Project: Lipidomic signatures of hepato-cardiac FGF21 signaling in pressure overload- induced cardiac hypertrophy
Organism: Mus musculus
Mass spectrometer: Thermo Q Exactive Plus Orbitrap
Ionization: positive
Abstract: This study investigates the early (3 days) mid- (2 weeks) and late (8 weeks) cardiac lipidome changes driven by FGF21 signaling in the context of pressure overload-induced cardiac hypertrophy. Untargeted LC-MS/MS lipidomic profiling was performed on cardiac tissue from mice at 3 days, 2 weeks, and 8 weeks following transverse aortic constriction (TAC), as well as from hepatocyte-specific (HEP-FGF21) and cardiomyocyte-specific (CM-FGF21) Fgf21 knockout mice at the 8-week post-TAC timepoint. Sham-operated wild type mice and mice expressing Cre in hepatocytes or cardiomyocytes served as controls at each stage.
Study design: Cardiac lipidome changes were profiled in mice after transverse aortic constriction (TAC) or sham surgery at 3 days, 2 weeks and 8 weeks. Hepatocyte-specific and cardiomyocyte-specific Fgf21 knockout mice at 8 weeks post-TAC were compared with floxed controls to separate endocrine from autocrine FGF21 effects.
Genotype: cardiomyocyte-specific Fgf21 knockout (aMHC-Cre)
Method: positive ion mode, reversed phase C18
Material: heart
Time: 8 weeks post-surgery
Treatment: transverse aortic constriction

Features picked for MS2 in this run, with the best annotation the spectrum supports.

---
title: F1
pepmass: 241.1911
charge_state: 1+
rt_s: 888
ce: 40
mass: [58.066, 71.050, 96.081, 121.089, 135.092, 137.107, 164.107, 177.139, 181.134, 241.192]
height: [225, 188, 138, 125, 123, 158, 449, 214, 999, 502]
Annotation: Best ion formula, uncertain: C13H25N2O2+. Another ion of the same compound would help confirm this.

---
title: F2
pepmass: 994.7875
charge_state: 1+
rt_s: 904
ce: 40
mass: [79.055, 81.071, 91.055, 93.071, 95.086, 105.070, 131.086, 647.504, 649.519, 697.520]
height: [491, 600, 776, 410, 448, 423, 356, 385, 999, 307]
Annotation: Composition C65H104NO6+; not identified further.

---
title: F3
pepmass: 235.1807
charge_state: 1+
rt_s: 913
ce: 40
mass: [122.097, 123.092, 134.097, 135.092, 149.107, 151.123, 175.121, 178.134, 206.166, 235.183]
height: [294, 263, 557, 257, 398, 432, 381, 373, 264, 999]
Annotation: Composition C14H23N2O+; not identified further. Another ion of the same compound would help confirm this.

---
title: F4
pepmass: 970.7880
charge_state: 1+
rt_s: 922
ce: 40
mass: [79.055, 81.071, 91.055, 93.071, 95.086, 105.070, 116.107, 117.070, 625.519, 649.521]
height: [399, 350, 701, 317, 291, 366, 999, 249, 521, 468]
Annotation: Composition C63H104NO6+; not identified further.

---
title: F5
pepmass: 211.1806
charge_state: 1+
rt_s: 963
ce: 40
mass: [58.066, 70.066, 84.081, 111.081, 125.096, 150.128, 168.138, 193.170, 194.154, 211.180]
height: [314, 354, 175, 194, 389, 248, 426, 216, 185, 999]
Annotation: Fragment formulas: 168.138 C10H18NO+, 125.096 C8H13O+, 70.066 C4H8N+, 58.066 C3H8N+. Ion C12H23N2O+, likely [M+H]+ of C12H22N2O; structure open.

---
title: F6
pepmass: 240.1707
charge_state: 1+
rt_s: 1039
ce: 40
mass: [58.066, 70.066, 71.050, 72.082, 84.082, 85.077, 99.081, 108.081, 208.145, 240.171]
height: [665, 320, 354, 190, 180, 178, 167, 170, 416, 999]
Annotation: Composition C12H22N3O2+; not identified further. Another ion of the same compound would help confirm this.

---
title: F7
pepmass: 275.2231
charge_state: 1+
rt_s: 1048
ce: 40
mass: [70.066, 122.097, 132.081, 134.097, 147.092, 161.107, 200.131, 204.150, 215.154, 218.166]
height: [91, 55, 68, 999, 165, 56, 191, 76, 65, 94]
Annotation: Peaks explained: 218.166 C13H20N3+, 147.092 C9H11N2+, 132.081 C9H10N+, 70.066 C4H8N+. Level 4: C16H26N4 | [M+H]+.

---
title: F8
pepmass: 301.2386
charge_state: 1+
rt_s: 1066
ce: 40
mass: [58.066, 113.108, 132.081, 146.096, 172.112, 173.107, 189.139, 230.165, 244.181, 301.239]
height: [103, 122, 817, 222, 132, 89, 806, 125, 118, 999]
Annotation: Best formula C18H28N4 as [M+H]+; not identified further.

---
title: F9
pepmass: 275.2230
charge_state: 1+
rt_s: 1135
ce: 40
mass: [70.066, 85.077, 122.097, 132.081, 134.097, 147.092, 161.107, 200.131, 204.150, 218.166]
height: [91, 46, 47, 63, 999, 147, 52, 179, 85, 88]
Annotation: Peaks explained: 147.092 C9H11N2+, 70.066 C4H8N+. Ion C16H27N4+; neutral C16H26N4, RDBE 6; structure open.

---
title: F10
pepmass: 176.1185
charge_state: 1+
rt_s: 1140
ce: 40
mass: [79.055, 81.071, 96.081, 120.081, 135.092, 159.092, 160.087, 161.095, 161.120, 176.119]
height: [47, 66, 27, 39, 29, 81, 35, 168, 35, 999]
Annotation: Main product ions: 160.087 C9H10N3+, 159.092 C10H11N2+, 81.071 C6H9+, 79.055 C6H7+. Best ion formula, uncertain: C10H14N3+.

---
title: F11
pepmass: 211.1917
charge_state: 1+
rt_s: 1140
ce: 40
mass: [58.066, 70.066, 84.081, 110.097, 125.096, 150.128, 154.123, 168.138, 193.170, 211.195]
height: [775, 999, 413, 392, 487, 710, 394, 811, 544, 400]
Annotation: Composition C11H23N4+; not identified further. Another ion of the same compound would help confirm this.

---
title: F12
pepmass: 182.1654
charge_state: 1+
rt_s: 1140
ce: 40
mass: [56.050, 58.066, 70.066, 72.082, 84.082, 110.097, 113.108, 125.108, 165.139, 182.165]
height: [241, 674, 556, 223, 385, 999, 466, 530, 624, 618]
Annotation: Composition C10H20N3+; not identified further.

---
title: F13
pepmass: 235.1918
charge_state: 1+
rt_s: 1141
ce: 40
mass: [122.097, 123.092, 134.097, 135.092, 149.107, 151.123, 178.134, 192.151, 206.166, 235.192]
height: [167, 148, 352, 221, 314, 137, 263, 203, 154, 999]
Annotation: Composition C13H23N4+; not identified further. Another ion of the same compound would help confirm this.

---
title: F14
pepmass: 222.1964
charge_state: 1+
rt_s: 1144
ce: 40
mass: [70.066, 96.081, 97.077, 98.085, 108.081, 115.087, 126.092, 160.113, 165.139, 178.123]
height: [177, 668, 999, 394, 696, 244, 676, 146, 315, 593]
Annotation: Composition C13H24N3+; not identified further. Another ion of the same compound would help confirm this.

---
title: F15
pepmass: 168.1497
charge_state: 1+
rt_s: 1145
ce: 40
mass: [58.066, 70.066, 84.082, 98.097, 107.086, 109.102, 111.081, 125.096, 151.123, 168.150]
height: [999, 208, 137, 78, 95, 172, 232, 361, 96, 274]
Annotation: Composition C9H18N3+; not identified further.

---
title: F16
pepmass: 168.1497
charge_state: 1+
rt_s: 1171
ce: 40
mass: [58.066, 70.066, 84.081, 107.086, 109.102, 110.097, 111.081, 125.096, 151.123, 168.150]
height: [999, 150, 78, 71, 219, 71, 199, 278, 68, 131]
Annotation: Composition C9H18N3+; not identified further.

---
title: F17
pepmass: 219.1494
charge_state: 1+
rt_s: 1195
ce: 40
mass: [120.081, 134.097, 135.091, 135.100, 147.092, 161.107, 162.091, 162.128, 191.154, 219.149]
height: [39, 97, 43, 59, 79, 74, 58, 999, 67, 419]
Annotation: Composition C13H19N2O+; not identified further. Another ion of the same compound would help confirm this.
